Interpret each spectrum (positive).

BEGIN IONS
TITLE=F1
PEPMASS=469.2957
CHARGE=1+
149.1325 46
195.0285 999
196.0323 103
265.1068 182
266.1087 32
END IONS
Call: Ion formula C29H41O5+; adduct and structure open. Confidence 0.98. Elutes at 8.6 min.
Annotated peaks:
149.1325 C11H17+
195.0285 C9H7O5+
265.1068 C14H17O5+

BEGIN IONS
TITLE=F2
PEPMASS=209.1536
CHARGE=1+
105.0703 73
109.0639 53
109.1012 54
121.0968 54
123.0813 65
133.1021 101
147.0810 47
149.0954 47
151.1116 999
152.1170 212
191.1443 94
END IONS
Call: Ion formula C13H21O2+; adduct and structure open. Confidence 0.99. Elutes at 4.7 min.
Annotated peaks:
105.0703 C8H9+ loss of C5H12O2
109.0639 C7H9O+ loss of C6H12O
109.1012 C8H13+ loss of C5H8O2
123.0813 C8H11O+ loss of C5H10O
147.0810 C10H11O+ loss of C3H10O
149.0954 C10H13O+ loss of C3H8O
151.1116 C10H15O+ loss of C3H6O

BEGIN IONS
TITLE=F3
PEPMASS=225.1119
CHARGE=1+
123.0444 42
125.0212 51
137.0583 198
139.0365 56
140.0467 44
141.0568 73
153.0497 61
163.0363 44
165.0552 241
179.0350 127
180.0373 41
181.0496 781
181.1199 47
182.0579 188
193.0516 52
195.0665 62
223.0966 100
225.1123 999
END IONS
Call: Ion C12H17O4+, likely [M+H]+ of C12H16O4; structure open. Confidence 0.98. Elutes at 4.8 min.
Annotated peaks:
123.0444 C7H7O2+ loss of C5H10O2
137.0583 C8H9O2+ loss of C4H8O2
165.0552 C9H9O3+ loss of C3H8O
181.0496 C9H9O4+ loss of C3H8
182.0579 C9H10O4+•
225.1123 C12H17O4+ (precursor)

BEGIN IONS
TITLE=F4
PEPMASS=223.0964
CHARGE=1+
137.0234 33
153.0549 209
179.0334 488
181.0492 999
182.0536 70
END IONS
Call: Ion C12H15O4+, likely [M+H]+ of C12H14O4; structure open. Confidence 0.98. Elutes at 5.2 min.
Annotated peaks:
153.0549 C8H9O3+ loss of C4H6O
179.0334 C9H7O4+ loss of C3H8
181.0492 C9H9O4+ loss of C3H6

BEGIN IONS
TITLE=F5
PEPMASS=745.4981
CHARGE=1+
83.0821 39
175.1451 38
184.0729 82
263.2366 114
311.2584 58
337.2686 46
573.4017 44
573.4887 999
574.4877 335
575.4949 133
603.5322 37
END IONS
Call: Ion C40H74O10P+, likely [M+H]+ of C40H73O10P; structure open. Likely class: Glycerophospholipids. Confidence 0.96. Elutes at 8.5 min.
Annotated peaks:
263.2366 C18H31O+
311.2584 C19H35O3+
573.4887 C37H65O4+ loss of C3H9O6P

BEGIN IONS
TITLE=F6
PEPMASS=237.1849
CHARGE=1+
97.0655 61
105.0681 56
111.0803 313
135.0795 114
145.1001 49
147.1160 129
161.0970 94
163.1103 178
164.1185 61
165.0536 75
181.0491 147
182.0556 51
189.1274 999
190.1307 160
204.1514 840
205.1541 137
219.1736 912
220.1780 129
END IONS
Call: Ion formula C15H25O2+; adduct and structure open. Confidence 1.00. Elutes at 5.2 min.
Annotated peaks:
97.0655 C6H9O+ loss of C9H16O
111.0803 C7H11O+ loss of C8H14O
135.0795 C9H11O+ loss of C6H14O
147.1160 C11H15+ loss of C4H10O2
163.1103 C11H15O+ loss of C4H10O
189.1274 C13H17O+ loss of C2H8O
204.1514 C14H20O+•
219.1736 C15H23O+ loss of H2O

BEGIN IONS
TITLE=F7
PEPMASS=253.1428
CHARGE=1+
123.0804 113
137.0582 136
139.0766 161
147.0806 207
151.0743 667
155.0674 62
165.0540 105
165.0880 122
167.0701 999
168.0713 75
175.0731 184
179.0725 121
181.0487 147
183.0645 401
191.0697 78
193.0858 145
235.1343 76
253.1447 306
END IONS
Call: Ion C14H21O4+, likely [M+H]+ of C14H20O4; structure open. Likely class: Organooxygen compounds. Confidence 0.99. Elutes at 6.4 min.
Annotated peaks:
123.0804 C8H11O+ loss of C6H10O3
137.0582 C8H9O2+ loss of C6H12O2
147.0806 C10H11O+ loss of C4H10O3
151.0743 C9H11O2+ loss of C5H10O2
165.0540 C9H9O3+ loss of C5H12O
167.0701 C9H11O3+ loss of C5H10O
181.0487 C9H9O4+ loss of C5H12
183.0645 C9H11O4+ loss of C5H10
191.0697 C11H11O3+ loss of C3H10O
193.0858 C11H13O3+ loss of C3H8O
253.1447 C14H21O4+ (precursor)
Candidates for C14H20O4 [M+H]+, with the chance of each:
11% CCCCCC(=O)c1c(O)c(C)c(O)c(C)c1O (in silico)
8% Cc1c(O)c(C)c(O)c(C(=O)CCC(C)C)c1O
7% 1-(3,5-dihydroxy-2-methoxy-4-methylphenyl)hexan-1-one, CCCCCC(=O)c1cc(O)c(C)c(O)c1OC
5% 1-(2,6-dihydroxy-4-methoxy-3-methylphenyl)hexan-1-one, CCCCCC(=O)c1c(O)cc(OC)c(C)c1O (in silico)
69% not listed

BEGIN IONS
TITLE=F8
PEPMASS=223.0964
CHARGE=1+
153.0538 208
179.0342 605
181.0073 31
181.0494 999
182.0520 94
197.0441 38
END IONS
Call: Ion C12H15O4+, likely [M+H]+ of C12H14O4; structure open. Confidence 0.98. Elutes at 4.7 min.
Annotated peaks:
153.0538 C8H9O3+ loss of C4H6O
179.0342 C9H7O4+ loss of C3H8
181.0494 C9H9O4+ loss of C3H6

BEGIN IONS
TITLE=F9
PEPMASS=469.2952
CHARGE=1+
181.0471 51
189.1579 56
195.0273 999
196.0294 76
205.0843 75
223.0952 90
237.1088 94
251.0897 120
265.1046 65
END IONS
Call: Ion formula C29H41O5+; adduct and structure open. Confidence 0.98. Elutes at 7.1 min.
Annotated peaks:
195.0273 C9H7O5+
205.0843 C12H13O3+
223.0952 C12H15O4+
251.0897 C13H15O5+
265.1046 C14H17O5+

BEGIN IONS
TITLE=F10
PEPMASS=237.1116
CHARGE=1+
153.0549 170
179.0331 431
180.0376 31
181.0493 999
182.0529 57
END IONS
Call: Ion C13H17O4+, likely [M+H]+ of C13H16O4; structure open. Confidence 0.99. Elutes at 5.5 min.
Annotated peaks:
153.0549 C8H9O3+ loss of C5H8O
179.0331 C9H7O4+ loss of C4H10
181.0493 C9H9O4+ loss of C4H8
Candidates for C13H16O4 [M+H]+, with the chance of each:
20% CC(C)=CCc1c(O)c(C)c(O)c(C=O)c1O (in silico)
5% 2,4-dihydroxy-6-methoxy-3-(3-methylbut-2-enyl)benzaldehyde, COc1cc(O)c(CC=C(C)C)c(O)c1C=O
75% not listed

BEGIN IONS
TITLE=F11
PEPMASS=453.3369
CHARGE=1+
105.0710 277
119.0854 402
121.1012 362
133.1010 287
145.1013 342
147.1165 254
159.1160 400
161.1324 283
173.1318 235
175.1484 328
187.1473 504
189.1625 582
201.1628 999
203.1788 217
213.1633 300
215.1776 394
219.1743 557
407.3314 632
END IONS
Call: Ion formula C30H45O3+; adduct and structure open. Likely class: Prenol lipids. Confidence 1.00. Elutes at 6.1 min.
Annotated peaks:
119.0854 C9H11+
121.1012 C9H13+
133.1010 C10H13+
145.1013 C11H13+
147.1165 C11H15+
159.1160 C12H15+
161.1324 C12H17+
173.1318 C13H17+
175.1484 C13H19+
187.1473 C14H19+
189.1625 C14H21+
201.1628 C15H21+
203.1788 C15H23+
213.1633 C16H21+
215.1776 C16H23+
219.1743 C15H23O+
407.3314 C29H43O+ loss of CH2O2

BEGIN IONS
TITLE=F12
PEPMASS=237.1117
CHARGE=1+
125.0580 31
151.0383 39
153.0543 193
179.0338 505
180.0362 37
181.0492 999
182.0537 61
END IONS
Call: Ion C13H17O4+, likely [M+H]+ of C13H16O4; structure open. Confidence 0.99. Elutes at 5.0 min.
Annotated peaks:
153.0543 C8H9O3+ loss of C5H8O
179.0338 C9H7O4+ loss of C4H10
181.0492 C9H9O4+ loss of C4H8
Candidates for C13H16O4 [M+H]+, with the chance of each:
20% CC(C)=CCc1c(O)c(C)c(O)c(C=O)c1O (in silico)
5% 2,4-dihydroxy-6-methoxy-3-(3-methylbut-2-enyl)benzaldehyde, COc1cc(O)c(CC=C(C)C)c(O)c1C=O
75% not listed

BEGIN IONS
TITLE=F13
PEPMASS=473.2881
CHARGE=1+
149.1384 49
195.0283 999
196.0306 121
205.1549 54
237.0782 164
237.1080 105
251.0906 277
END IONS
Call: Ion formula C28H41O6+; adduct and structure open. Likely class: Prenol lipids. Confidence 1.00. Elutes at 6.8 min.
Annotated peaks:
195.0283 C9H7O5+
251.0906 C13H15O5+

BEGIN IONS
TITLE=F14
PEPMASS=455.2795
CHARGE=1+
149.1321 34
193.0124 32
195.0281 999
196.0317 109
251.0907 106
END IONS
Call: Ion formula C28H39O5+; adduct and structure open. Confidence 1.00. Elutes at 8.2 min.
Annotated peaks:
195.0281 C9H7O5+
251.0907 C13H15O5+

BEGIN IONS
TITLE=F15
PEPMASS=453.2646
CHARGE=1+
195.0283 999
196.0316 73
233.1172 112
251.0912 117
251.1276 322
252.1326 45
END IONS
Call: Ion formula C28H37O5+; adduct and structure open. Confidence 0.98. Elutes at 8.1 min.
Annotated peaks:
195.0283 C9H7O5+
233.1172 C14H17O3+
251.0912 C13H15O5+
251.1276 C14H19O4+

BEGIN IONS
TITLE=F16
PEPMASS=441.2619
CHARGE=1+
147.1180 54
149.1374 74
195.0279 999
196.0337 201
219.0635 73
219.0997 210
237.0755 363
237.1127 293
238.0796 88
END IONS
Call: Ion C27H37O5+, likely [M+H]+ of C27H36O5; structure open. Confidence 0.90. Elutes at 8.6 min.
Annotated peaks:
195.0279 C9H7O5+
219.0635 C12H11O4+
219.0997 C13H15O3+
237.0755 C12H13O5+
237.1127 C13H17O4+
Candidates, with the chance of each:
17% CC(C)CC1c2c(O)c(C=O)c(O)c(C=O)c2OC23CCC1(C)C2C1C(CC3C)C1(C)C as [M+H]+
16% CCCC1c2c(O)c(C=O)c(O)c(C=O)c2OC2(C)CCC3C(C=C(C)CCC12)C3(C)C as [M+H]+
6% CC(C)CC(c1c(O)c(C=O)c(O)c(C=O)c1O)C1CCC(C)(O)C2C1CCC1C2C1(C)C as [M+H-H2O]+
3% C=C1CCC2C(C3C1CCC3(C)Cc1c(O)c(C=O)c(O)c(C(=O)CCC)c1O)C2(C)C as [M+H]+
58% not listed

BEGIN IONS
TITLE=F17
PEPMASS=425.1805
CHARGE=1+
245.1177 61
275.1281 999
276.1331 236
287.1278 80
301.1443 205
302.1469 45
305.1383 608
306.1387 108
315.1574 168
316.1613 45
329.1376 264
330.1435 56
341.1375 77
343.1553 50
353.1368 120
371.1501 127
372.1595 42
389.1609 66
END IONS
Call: Ion C21H29O9+, likely [M+H]+ of C21H28O9; structure open. Confidence 0.92. Elutes at 4.9 min.
Annotated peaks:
245.1177 C15H17O3+ loss of C6H12O6
275.1281 C16H19O4+ loss of C5H10O5
287.1278 C17H19O4+ loss of C4H10O5
301.1443 C18H21O4+ loss of C3H8O5
305.1383 C17H21O5+ loss of C4H8O4
315.1574 C19H23O4+ loss of C2H6O5
329.1376 C19H21O5+ loss of C2H8O4
341.1375 C20H21O5+ loss of CH8O4
343.1553 C20H23O5+ loss of CH6O4
353.1368 C21H21O5+ loss of H8O4
371.1501 C21H23O6+ loss of 3 H2O
389.1609 C21H25O7+ loss of 2 H2O

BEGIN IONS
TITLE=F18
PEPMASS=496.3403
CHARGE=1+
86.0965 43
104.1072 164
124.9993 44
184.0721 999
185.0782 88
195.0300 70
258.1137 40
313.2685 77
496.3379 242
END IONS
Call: Level 3: LPC 16:0 | C24H50NO7P | [M+H]+. Elutes at 7.0 min.
Annotated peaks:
86.0965 C5H12N+
104.1072 C5H14NO+
124.9993 C2H6O4P+
184.0721 C5H15NO4P+
496.3379 C24H51NO7P+ (precursor)

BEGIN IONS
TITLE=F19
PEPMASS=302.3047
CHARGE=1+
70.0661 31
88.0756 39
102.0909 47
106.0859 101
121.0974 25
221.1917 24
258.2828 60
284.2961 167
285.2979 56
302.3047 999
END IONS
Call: Ion formula C18H40NO2+; adduct and structure open. Confidence 1.00. Elutes at 6.4 min.
Annotated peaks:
284.2961 C18H38NO+ loss of H2O
302.3047 C18H40NO2+ (precursor)

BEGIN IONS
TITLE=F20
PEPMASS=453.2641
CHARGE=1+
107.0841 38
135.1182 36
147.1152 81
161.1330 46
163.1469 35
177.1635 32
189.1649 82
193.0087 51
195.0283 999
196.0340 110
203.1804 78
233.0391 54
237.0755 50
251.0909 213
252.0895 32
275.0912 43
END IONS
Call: Ion formula C28H37O5+; adduct and structure open. Confidence 0.98. Elutes at 7.0 min.
Annotated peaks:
161.1330 C12H17+
195.0283 C9H7O5+
203.1804 C15H23+
237.0755 C12H13O5+
251.0909 C13H15O5+
275.0912 C15H15O5+ loss of C13H22

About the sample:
Source given for the study: food metagenome
MS platform: maXis
Preparation in this study: Standard ethanol extraction; C18 reversed-phase UHPLC; Bruker maXis Impact QTOF, positive polarity LC-MS/MS.
Extract: ethanol
Material: lemon guava
Method: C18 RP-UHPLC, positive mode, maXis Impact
Data set: GFOP - Food - Plate20 fruit/veg
